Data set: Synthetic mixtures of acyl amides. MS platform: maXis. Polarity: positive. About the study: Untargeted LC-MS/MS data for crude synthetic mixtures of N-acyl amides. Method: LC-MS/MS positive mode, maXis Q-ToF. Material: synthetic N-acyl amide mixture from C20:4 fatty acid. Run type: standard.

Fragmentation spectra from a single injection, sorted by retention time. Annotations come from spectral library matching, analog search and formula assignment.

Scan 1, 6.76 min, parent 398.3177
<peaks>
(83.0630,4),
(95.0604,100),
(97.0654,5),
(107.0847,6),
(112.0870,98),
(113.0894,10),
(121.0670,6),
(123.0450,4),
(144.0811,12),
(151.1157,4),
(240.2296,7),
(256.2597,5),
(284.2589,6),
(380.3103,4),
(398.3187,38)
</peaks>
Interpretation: Likely formula C25H39N3O ([M+H]+, ion C25H40N3O+).

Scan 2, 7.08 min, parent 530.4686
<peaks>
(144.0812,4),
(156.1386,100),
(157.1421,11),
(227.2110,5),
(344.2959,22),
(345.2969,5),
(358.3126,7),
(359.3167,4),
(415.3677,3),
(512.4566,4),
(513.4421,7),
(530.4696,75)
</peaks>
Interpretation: Ion C33H60N3O2+; neutral C33H59N3O2, RDBE 6; structure open.

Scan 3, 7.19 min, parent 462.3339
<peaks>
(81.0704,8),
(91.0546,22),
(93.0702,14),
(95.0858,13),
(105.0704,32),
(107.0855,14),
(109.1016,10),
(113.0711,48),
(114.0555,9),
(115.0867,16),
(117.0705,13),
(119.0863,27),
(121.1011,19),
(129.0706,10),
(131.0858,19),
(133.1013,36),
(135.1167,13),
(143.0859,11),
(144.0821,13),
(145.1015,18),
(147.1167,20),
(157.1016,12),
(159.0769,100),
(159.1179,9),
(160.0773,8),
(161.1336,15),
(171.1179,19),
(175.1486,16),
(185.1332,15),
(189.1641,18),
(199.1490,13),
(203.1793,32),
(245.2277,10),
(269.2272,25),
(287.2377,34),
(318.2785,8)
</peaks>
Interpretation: Likely formula C26H43N3O4 ([M+H]+, ion C26H44N3O4+). Class: Carboxylic acids and derivatives.

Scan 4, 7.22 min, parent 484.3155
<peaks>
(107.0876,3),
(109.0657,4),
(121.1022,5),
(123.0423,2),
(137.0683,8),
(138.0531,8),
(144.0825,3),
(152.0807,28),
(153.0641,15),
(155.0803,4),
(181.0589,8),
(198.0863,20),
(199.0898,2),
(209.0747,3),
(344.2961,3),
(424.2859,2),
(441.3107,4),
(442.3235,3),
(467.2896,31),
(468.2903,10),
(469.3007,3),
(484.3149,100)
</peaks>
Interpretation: Level 3: related to the [M+Na]+ ion of Citrulline-UDCA, CC(CCC(=O)NC(CCCNC(N)=O)C(=O)O)C1CCC2C3C(O)CC4CC(O)CCC4(C)C3CCC12C, with -C4H8O2 (-88.0524 Da). Likely C26H43N3O4, observed as [M+Na]+. The link is tentative.

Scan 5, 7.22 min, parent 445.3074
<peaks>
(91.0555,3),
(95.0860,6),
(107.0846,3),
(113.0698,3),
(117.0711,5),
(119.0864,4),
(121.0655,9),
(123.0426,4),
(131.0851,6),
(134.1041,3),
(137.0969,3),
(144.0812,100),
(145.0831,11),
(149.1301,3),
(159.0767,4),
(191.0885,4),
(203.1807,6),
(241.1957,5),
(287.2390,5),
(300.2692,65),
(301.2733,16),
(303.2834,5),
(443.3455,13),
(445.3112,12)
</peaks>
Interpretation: The ion is C26H41N2O4+. Another ion of the same compound would help confirm this.

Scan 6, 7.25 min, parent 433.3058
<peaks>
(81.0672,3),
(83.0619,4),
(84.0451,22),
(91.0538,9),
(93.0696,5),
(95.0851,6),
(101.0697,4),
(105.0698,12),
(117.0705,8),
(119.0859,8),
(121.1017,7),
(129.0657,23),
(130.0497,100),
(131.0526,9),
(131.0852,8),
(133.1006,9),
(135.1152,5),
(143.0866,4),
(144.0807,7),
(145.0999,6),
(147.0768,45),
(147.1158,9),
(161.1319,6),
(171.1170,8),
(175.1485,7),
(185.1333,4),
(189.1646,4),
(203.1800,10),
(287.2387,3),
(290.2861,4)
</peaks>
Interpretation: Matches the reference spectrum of FA 20:4 amide of glutamine: C25H40N2O4, ion [M+H]+.

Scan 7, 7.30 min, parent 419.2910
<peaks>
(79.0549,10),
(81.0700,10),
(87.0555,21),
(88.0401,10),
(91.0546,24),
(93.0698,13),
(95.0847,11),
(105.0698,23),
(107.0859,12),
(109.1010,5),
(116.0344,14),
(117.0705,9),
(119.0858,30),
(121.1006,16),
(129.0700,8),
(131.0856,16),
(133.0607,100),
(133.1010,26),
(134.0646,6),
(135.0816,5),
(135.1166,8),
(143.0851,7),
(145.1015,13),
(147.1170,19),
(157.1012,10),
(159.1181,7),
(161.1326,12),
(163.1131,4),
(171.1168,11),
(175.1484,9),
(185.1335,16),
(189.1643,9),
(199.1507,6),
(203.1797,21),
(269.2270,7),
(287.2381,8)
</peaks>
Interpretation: C24H38N2O4, seen as [M+H]+: FA 20:4 amide of asparagine.

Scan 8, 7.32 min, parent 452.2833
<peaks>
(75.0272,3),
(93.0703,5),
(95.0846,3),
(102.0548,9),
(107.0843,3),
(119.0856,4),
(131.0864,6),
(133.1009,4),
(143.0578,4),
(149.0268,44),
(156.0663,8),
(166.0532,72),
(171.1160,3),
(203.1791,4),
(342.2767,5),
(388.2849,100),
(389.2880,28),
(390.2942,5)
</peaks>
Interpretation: Likely formula C25H41NO4S ([M+H]+, ion C25H42NO4S+).

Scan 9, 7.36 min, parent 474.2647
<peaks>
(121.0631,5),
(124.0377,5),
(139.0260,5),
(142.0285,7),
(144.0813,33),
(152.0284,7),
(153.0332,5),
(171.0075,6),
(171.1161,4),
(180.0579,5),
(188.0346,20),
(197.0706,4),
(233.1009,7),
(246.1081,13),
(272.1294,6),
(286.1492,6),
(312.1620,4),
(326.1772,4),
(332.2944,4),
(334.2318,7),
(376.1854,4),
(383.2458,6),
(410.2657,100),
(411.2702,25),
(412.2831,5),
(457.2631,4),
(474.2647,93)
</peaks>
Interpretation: Likely formula C25H41NO4S ([M+Na]+, ion C25H41NNaO4S+). Class: Carboxylic acids and derivatives. Another ion of the same compound would help confirm this.

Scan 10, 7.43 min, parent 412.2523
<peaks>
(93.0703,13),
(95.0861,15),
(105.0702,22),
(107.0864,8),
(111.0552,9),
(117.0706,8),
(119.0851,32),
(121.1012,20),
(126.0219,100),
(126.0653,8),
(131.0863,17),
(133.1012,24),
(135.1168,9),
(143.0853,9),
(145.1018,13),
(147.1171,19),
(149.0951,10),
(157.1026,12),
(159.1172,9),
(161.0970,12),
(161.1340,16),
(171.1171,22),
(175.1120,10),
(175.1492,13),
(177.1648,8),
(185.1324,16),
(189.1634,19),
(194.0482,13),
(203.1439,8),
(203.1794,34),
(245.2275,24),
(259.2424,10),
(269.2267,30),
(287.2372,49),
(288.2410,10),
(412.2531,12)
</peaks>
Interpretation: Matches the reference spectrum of FA 20:4 amide of taurine: C22H37NO4S, ion [M+H]+.

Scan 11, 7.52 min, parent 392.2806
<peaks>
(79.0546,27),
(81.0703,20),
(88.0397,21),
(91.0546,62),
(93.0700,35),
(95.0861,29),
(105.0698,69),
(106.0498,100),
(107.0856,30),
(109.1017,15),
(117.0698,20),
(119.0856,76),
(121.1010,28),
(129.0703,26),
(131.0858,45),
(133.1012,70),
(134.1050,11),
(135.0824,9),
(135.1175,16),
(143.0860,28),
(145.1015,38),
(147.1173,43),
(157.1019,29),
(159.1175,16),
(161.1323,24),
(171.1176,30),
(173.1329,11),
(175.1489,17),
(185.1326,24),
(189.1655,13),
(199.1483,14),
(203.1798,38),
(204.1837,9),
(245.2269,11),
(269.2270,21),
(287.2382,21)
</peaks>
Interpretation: Likely formula C23H37NO4 ([M+H]+, ion C23H38NO4+).

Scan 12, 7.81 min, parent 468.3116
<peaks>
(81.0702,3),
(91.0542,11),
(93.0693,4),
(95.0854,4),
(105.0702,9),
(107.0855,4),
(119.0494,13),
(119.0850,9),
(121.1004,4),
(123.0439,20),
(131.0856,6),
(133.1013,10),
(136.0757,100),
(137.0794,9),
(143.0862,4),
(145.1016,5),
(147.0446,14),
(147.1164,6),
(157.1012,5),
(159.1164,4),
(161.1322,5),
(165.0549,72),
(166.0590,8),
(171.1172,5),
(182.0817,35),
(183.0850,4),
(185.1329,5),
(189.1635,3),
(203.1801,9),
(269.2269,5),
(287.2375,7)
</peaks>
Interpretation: FA 20:4 amide of tyrosine, C29H41NO4, [M+H]+ (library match).

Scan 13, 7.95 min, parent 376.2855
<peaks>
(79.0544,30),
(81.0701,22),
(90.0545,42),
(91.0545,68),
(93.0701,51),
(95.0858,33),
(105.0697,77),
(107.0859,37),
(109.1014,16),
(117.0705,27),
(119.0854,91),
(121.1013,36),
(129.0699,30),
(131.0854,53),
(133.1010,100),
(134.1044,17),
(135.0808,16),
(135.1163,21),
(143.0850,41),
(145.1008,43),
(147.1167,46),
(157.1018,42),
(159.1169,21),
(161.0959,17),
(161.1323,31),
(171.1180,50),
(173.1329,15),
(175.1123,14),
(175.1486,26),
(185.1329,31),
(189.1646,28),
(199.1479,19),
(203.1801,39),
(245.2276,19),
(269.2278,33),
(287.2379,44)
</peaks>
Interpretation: The ion is C23H38NO3+.

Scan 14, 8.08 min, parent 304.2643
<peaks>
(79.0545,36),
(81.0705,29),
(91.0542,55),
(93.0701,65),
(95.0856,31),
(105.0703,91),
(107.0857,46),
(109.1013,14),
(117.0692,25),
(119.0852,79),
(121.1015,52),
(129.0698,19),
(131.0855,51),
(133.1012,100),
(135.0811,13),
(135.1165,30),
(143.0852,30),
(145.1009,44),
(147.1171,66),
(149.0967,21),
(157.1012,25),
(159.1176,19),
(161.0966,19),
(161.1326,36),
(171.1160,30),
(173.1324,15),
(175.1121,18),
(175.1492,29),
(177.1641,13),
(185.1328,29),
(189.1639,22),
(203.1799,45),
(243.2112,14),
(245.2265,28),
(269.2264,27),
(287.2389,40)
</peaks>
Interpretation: Level 3: C20H33NO | [M+H]+ | FA 20:4 amide or isomer.

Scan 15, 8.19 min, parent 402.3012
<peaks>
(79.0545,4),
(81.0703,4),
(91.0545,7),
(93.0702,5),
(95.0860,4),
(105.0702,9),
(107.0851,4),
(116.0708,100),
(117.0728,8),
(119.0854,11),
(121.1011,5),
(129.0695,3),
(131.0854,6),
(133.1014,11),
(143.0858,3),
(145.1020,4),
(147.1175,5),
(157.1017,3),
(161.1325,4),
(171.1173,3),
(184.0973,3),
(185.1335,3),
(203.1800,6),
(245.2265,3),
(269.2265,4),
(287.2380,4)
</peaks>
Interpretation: The ion is C25H40NO3+.

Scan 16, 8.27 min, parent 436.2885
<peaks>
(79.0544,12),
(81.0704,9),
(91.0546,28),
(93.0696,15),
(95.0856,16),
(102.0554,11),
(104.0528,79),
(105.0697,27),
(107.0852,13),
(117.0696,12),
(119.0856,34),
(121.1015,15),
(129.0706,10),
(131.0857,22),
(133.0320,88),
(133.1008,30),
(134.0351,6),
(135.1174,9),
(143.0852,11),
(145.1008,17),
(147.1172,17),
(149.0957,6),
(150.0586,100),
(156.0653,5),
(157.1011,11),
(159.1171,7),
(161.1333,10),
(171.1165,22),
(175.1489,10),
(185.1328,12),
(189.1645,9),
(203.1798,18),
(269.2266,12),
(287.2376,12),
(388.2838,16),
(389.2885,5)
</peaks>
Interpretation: Likely formula C25H41NO3S ([M+H]+, ion C25H42NO3S+).

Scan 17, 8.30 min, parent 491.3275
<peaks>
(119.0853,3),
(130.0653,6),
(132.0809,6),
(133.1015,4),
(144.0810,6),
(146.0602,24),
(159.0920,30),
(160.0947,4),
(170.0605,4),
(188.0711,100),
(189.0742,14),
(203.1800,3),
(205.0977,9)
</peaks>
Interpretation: The ion is C31H43N2O3+.

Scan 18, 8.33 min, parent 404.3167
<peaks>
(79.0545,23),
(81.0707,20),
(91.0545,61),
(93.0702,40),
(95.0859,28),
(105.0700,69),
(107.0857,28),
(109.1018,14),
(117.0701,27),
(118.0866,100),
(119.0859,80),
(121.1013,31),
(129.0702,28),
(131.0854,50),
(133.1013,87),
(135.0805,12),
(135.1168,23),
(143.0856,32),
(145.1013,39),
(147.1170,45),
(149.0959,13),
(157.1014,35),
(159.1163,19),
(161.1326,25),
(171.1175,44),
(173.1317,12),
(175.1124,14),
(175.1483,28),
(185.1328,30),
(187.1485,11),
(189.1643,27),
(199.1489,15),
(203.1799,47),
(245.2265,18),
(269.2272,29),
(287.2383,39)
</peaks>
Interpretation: Likely formula C25H41NO3 ([M+H]+, ion C25H42NO3+).

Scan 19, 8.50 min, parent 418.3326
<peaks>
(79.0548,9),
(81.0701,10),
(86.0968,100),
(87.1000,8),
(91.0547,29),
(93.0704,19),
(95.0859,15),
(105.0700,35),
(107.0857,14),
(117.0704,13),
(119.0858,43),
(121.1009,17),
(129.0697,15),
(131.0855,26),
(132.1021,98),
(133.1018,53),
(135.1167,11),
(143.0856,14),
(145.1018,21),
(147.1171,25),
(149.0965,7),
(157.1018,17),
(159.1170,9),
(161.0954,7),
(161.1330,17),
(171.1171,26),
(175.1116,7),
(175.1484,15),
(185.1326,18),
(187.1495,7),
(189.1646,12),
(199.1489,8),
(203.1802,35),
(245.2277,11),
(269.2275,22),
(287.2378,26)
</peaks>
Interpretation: The ion is C26H44NO3+.

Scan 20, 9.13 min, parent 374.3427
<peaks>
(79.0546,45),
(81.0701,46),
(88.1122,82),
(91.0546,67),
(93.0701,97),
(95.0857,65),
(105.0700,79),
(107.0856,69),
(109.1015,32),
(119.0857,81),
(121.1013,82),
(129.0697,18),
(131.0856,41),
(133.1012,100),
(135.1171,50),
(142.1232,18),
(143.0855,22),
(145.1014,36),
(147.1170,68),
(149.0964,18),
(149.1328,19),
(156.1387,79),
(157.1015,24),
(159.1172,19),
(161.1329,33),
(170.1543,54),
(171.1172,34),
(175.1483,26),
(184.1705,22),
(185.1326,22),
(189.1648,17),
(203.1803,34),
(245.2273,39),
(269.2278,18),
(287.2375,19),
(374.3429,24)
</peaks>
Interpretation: The ion is C25H44NO+.
